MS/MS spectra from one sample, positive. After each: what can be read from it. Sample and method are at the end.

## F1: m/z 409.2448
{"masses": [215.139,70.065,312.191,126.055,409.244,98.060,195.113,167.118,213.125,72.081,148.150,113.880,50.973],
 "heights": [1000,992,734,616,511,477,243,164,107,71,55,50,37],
 "label": ["C10H19N2O3+","C4H8N+","C15H26N3O4+ (loss of C5H7NO)","C6H8NO2+","C20H33N4O5+ precursor","C5H8NO+","C10H15N2O2+","C9H15N2O+","","C4H10N+","","",""]}
Call: Ion C20H33N4O5+, likely [M+H]+ of C20H32N4O5; structure open. Likely class: Polypeptides. Observed at 1.3 min.
Structure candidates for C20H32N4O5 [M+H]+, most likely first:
  CC(C)C(NC(=O)C1CCCN1C(=O)C1CCCN1C(=O)C1CCCN1)C(=O)O (in silico), p=0.22
  something else, p=0.78

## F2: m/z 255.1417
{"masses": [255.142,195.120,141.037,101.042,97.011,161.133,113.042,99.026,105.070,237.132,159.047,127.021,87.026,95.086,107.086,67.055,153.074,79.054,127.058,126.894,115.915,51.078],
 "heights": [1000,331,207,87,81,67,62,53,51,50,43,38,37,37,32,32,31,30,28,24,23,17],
 "label": ["C14H23O2S+ precursor","C12H19S+ (loss of C2H4O2)","C7H9OS+","C5H9S+","C5H5S+","C12H17+ (loss of C2H6O2S)","C6H9S+","C5H7S+","C8H9+","C14H21OS+ (loss of H2O)","C7H11O2S+ (loss of C7H12)","C6H7OS+","C4H7S+","C7H11+","C8H11+","C5H7+","C9H13S+","C6H7+","C7H11S+","","",""]}
Call: The ion is C14H23O2S+. Observed at 1.4 min.

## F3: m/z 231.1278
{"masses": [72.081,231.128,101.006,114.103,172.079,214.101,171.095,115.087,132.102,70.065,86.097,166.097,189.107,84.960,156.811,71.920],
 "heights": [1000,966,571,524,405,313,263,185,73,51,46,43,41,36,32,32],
 "label": ["C4H10N+","C9H19N4OS+ precursor","C4H5OS+","C5H12N3+","C8H14NOS+ (loss of CH5N3)","C9H16N3OS+ (loss of NH3)","C8H15N2S+ (loss of CH4N2O)","C5H11N2O+","","C4H8N+","C5H12N+","C8H12N3O+ (loss of CH7NS)","C8H17N2OS+ (loss of CH2N2)","","",""]}
Call: Ion C9H19N4OS+, likely [M+H]+ of C9H18N4OS; structure open. Likely class: Carboxylic acids and derivatives. Observed at 1.5 min.
Structure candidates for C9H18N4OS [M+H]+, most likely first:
  CSC=CC(=O)NCCCCNC(=N)N (in silico), p=0.16
  CSC=CC(=O)NC(=N)NCCCCN (in silico), p=0.04
  something else, p=0.80

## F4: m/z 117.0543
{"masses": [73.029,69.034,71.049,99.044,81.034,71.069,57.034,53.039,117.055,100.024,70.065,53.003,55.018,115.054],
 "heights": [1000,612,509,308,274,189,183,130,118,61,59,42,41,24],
 "label": ["C3H5O2+ (loss of C2H4O)","C4H5O+ (loss of CH4O2)","C4H7O+ (loss of CH2O2)","C5H7O2+ (loss of H2O)","C5H5O+ (loss of 2 H2O)","","C3H5O+ (loss of C2H4O2)","C4H5+ (loss of CH2O2 + H2O)","C5H9O3+ precursor","","","","C3H3O+ (loss of C2H6O2)",""]}
Call: Level 3: related to the [M+H-H2O]+ ion of Monomethyl glutaric acid, COC(=O)CCCC(=O)O, with -C (-12.0000 Da). Ion formula C5H9O3+. Treat the relationship as a lead only. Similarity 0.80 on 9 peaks. Observed at 0.5 min.

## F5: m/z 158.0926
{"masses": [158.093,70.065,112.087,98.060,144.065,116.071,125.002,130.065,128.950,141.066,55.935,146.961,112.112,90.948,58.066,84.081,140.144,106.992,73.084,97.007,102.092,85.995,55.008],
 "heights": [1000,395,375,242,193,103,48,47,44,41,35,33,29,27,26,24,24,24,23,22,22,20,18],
 "label": ["C6H12N3O2+ precursor","C4H8N+ (loss of C2H4N2O2)","C5H10N3+ (loss of CH2O2)","C5H8NO+ (loss of CH4N2O)","","C5H10NO2+ (loss of CH2N2)","","","","C6H9N2O2+ (loss of NH3)","","","","","C3H8N+","C5H10N+ (loss of CH2N2O2)","","","","","C5H12NO+ (loss of CN2O)","",""]}
Call: Ion C6H12N3O2+, likely [M+H]+ of C6H11N3O2; structure open. Observed at 0.9 min.

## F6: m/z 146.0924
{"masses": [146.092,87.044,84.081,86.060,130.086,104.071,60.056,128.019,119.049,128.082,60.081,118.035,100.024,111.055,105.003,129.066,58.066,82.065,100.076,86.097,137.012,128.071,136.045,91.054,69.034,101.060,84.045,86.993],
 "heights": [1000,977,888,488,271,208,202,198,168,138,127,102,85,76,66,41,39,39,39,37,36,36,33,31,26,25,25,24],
 "label": ["C5H12N3O2+ precursor","C4H7O2+ (loss of CH5N3)","","C4H8NO+ (loss of CH4N2O)","","C4H10NO2+ (loss of CH2N2)","","","","C5H10N3O+ (loss of H2O)","C3H10N+ (loss of C2H2N2O2)","","","C5H7N2O+ (loss of H2O + NH3)","","C5H9N2O2+ (loss of NH3)","C3H8N+ (loss of C2H4N2O2)","","","","","","","","","","",""]}
Call: Ion C5H12N3O2+, likely [M+H]+ of C5H11N3O2; structure open. Observed at 0.4 min.
Structure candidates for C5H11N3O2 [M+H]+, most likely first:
  4-guanidinobutanoic acid, NC(N)=NCCCC(=O)O, p=0.28
  4-(hydrazinylmethylideneamino)butanoic acid, NN=CNCCCC(=O)O, p=0.17
  something else, p=0.55

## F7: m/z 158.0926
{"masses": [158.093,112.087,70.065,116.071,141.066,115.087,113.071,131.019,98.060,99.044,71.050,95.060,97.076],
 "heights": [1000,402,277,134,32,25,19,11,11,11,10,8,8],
 "label": ["C6H12N3O2+ precursor","C5H10N3+ (loss of CH2O2)","C4H8N+ (loss of C2H4N2O2)","C5H10NO2+ (loss of CH2N2)","C6H9N2O2+ (loss of NH3)","C5H11N2O+ (loss of HNCO)","C5H9N2O+ (loss of CH3NO)","","","","","",""]}
Call: The ion is C6H12N3O2+. Likely class: Carboxylic acids and derivatives. May be an in-source fragment. Observed at 0.3 min.

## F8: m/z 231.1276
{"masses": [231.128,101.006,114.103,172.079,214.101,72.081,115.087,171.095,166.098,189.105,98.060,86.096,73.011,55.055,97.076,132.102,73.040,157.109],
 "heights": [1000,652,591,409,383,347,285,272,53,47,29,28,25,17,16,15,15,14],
 "label": ["C9H19N4OS+ precursor","C4H5OS+","C5H12N3+","C8H14NOS+ (loss of CH5N3)","C9H16N3OS+ (loss of NH3)","C4H10N+","C5H11N2O+","C8H15N2S+ (loss of CH4N2O)","C8H12N3O+ (loss of CH7NS)","C8H17N2OS+ (loss of CH2N2)","C5H8NO+","C5H12N+","","","","","",""]}
Call: Ion C9H19N4OS+, likely [M+H]+ of C9H18N4OS; structure open. Likely class: Carboxylic acids and derivatives. Observed at 1.1 min.
Structure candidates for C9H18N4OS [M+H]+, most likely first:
  CSC=CC(=O)NCCCCNC(=N)N (in silico), p=0.16
  CSC=CC(=O)NC(=N)NCCCCN (in silico), p=0.04
  something else, p=0.80

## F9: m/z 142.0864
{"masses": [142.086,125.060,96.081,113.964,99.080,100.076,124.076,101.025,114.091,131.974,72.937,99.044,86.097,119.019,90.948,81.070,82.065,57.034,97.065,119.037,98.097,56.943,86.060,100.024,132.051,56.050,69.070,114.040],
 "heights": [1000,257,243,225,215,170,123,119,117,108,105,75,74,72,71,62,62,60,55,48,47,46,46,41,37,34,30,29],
 "label": ["C7H12NO2+ precursor","C7H9O2+ (loss of NH3)","C6H10N+ (loss of CH2O2)","","C6H11O+ (loss of HNCO)","C5H10NO+ (loss of C2H2O)","C7H10NO+ (loss of H2O)","","C6H12NO+ (loss of CO)","","","C5H7O2+ (loss of C2H5N)","C5H12N+ (loss of C2O2)","","","C6H9+ (loss of CH3NO2)","C5H8N+ (loss of C2H4O2)","C3H5O+ (loss of C4H7NO)","C6H9O+ (loss of CH3NO)","","C6H12N+ (loss of CO2)","","C4H8NO+ (loss of C3H4O)","","","C3H6N+ (loss of C4H6O2)","C5H9+ (loss of C2H3NO2)",""]}
Call: The ion is C7H12NO2+. Observed at 0.7 min.

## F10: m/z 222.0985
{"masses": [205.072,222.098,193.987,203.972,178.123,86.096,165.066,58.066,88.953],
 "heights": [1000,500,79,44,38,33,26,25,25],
 "label": ["C9H9N4O2+ (loss of NH3)","C9H12N5O2+ precursor","","","","","","",""]}
Call: The ion is C9H12N5O2+. Observed at 1.5 min.

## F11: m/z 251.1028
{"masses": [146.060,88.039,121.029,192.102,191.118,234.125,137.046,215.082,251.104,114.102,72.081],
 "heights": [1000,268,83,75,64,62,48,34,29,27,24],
 "label": ["C9H8NO+","C3H6NO2+","C7H5O2+","C11H14NO2+ (loss of CHNO2)","","","","","C12H15N2O4+ precursor","",""]}
Call: Ion C12H15N2O4+, likely [M+H]+ of C12H14N2O4; structure open. Observed at 0.9 min.
Structure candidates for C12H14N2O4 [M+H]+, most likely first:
  COC(=O)C(N)CC1(O)C(=O)Nc2ccccc21 (in silico), p=0.10
  something else, p=0.90

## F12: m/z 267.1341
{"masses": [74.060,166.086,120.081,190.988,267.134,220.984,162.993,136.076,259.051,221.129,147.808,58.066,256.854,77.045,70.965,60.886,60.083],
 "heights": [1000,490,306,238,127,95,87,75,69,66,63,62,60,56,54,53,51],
 "label": ["C3H8NO+","C9H12NO2+","C8H10N+","","C13H19N2O4+ precursor","","","C8H10NO+","","","","C3H8N+","","","","",""]}
Call: Ion C13H19N2O4+, likely [M+H]+ of C13H18N2O4; structure open. Likely class: Carboxylic acids and derivatives. Observed at 1.1 min.
Structure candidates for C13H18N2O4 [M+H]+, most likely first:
  H-Thr-Phe-OH, CC(O)C(N)C(=O)NC(Cc1ccccc1)C(=O)O, p=0.10
  something else, p=0.90

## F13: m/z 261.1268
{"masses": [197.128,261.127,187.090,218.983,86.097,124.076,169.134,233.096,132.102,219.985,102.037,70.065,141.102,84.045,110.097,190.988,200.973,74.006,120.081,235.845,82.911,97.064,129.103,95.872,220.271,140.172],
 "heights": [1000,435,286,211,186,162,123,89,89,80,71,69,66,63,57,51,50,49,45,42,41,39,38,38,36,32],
 "label": ["C10H17N2O2+ (loss of CH4OS)","C11H21N2O3S+ precursor","C8H15N2OS+ (loss of C3H6O2)","","C5H12N+","C7H10NO+","C9H17N2O+ (loss of C2H4O2S)","C9H17N2O3S+ (loss of C2H4)","C6H14NO2+","","C4H8NS+","C4H8N+","C7H13N2O+","C4H6NO+","C7H12N+","","","C2H4NS+","C8H10N+","","","","","","",""]}
Call: The ion is C11H21N2O3S+. Likely class: Carboxylic acids and derivatives. Observed at 1.2 min.

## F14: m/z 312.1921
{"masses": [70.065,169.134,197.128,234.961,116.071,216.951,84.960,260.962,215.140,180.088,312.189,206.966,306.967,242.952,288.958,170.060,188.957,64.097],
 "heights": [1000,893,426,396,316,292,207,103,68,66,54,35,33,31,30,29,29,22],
 "label": ["C4H8N+","C9H17N2O+","C10H17N2O2+","","C5H10NO2+","","","","C10H19N2O3+ (loss of C5H7NO)","","C15H26N3O4+ precursor","","","","","","",""]}
Call: Ion C15H26N3O4+, likely [M+H]+ of C15H25N3O4; structure open. Likely class: Carboxylic acids and derivatives. Observed at 0.8 min.
Structure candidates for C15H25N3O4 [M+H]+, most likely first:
  Pro-Val-Pro, CC(C)C(NC(=O)C1CCCN1)C(=O)N1CCCC1C(=O)O, p=0.48
  something else, p=0.52

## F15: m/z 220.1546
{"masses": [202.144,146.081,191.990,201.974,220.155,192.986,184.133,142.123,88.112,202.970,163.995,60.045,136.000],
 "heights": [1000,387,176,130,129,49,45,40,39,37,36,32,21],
 "label": ["C10H20NO3+ (loss of H2O)","C6H12NO3+ (loss of C4H10O)","","","C10H22NO4+ precursor","","C10H18NO2+ (loss of 2 H2O)","","","","","",""]}
Call: Ion C10H22NO4+, likely [M+H]+ of C10H21NO4; structure open. Observed at 0.6 min.

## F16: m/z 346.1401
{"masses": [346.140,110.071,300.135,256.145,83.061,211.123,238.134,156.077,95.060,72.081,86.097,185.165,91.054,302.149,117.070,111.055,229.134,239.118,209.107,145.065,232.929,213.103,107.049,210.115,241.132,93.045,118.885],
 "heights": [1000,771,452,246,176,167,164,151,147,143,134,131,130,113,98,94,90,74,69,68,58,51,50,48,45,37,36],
 "label": ["C17H20N3O5+ precursor","C5H8N3+","C16H18N3O3+ (loss of CH2O2)","C15H18N3O+ (loss of C2H2O4)","C4H7N2+","C14H15N2+","C15H16N3+","C6H10N3O2+","C5H7N2+","C4H10N+","C5H12N+","","C7H7+","C16H20N3O3+ (loss of CO2)","C9H9+","C5H7N2O+","C14H17N2O+","C15H15N2O+","C14H13N2+","C10H9O+","","C13H13N2O+","C7H7O+","","","C5H5N2+",""]}
Call: Ion C17H20N3O5+, likely [M+H]+ of C17H19N3O5; structure open. Likely class: Carboxylic acids and derivatives. Observed at 0.7 min.

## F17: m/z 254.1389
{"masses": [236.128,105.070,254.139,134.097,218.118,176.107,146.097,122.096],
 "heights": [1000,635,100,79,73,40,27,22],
 "label": ["C13H18NO3+ (loss of H2O)","C8H9+","C13H20NO4+ precursor","C9H12N+","C13H16NO2+ (loss of 2 H2O)","","C10H12N+","C8H12N+"]}
Call: Level 3: related to the [M+H]+ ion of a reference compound, OCC(O)C(O)C(O)CNCCc1ccccc1, with -H2 (-2.0157 Da). Formula C13H19NO4, [M+H]+. Reads as two fewer hydrogens (one more ring or double bond). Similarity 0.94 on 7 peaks. Observed at 0.9 min.

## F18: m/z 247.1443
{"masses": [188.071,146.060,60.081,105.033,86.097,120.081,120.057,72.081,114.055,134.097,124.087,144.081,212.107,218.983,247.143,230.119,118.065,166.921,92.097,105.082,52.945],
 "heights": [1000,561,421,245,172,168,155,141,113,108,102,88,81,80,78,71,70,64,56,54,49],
 "label": ["C11H10NO2+ (loss of C3H9N)","C9H8NO+","C3H10N+","C7H5O+","C5H12N+","C8H10N+","C8H8O+•","C4H10N+","C5H8NO2+","C9H12N+","","C10H10N+","C14H14NO+ (loss of H2O + NH3)","","C14H19N2O2+ precursor","","C8H8N+","","","",""]}
Call: The ion is C14H19N2O2+. Observed at 1.3 min.

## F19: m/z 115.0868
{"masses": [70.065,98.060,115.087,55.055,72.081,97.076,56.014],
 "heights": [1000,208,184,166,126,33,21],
 "label": ["C4H8N+ (loss of CH3NO)","C5H8NO+ (loss of NH3)","C5H11N2O+ precursor","C4H7+ (loss of CH4N2O)","C4H10N+ (loss of HNCO)","",""]}
Call: The ion is C5H11N2O+. May be an in-source fragment. Observed at 0.3 min.

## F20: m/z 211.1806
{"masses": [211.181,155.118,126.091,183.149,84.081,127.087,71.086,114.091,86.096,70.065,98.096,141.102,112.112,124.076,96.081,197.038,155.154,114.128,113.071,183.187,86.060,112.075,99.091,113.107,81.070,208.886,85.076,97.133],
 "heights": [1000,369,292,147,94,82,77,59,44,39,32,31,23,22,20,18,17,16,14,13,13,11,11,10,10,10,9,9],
 "label": ["C12H23N2O+ precursor","C8H15N2O+ (loss of C4H8)","C7H12NO+ (loss of C5H11N)","C10H19N2O+ (loss of C2H4)","C5H10N+","C6H11N2O+ (loss of C6H12)","C5H11+","C6H12NO+ (loss of C6H11N)","C5H12N+","C4H8N+","C6H12N+","C7H13N2O+ (loss of C5H10)","C7H14N+ (loss of C5H9NO)","C7H10NO+ (loss of C5H13N)","C6H10N+","","C9H19N2+ (loss of C3H4O)","C7H16N+ (loss of C5H7NO)","","","","","","","","","",""]}
Call: The ion is C12H23N2O+. Observed at 1.5 min.

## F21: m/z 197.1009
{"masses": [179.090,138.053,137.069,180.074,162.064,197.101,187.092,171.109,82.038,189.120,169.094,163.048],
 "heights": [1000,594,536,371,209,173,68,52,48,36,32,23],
 "label": ["C6H12N4NaO+ (loss of H2O)","C5H9NNaO2+ (loss of CH5N3)","C5H10N2NaO+ (loss of CH4N2O)","C6H11N3NaO2+ (loss of NH3)","","C6H14N4NaO2+ precursor","","","","","",""]}
Call: Arginine, C6H14N4O2, [M+Na]+, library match (level 2). SMILES N=C(N)NCCCC(N)C(=O)O. Belongs to Carboxylic acids and derivatives. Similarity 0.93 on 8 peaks. Observed at 0.3 min.

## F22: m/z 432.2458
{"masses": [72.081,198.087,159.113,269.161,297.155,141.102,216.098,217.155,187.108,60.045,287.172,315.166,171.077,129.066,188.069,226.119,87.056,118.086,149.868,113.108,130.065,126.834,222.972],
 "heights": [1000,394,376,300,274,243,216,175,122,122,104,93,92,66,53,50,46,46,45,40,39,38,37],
 "label": ["C4H10N+","C8H12N3O3+","C7H15N2O2+","C12H21N4O3+","C13H21N4O4+","C7H13N2O+","C8H14N3O4+","C10H21N2O3+","C8H15N2O3+","C2H6NO+","","C13H23N4O5+","C7H11N2O3+","C5H9N2O2+","","C10H16N3O3+","C3H7N2O+","C5H12NO2+","","","","",""]}
Call: Ion C18H34N5O7+, likely [M+H]+ of C18H33N5O7; structure open. Observed at 1.0 min.

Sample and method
Source given for the study: environmental samples
Acquired on: Q Exactive
Sample: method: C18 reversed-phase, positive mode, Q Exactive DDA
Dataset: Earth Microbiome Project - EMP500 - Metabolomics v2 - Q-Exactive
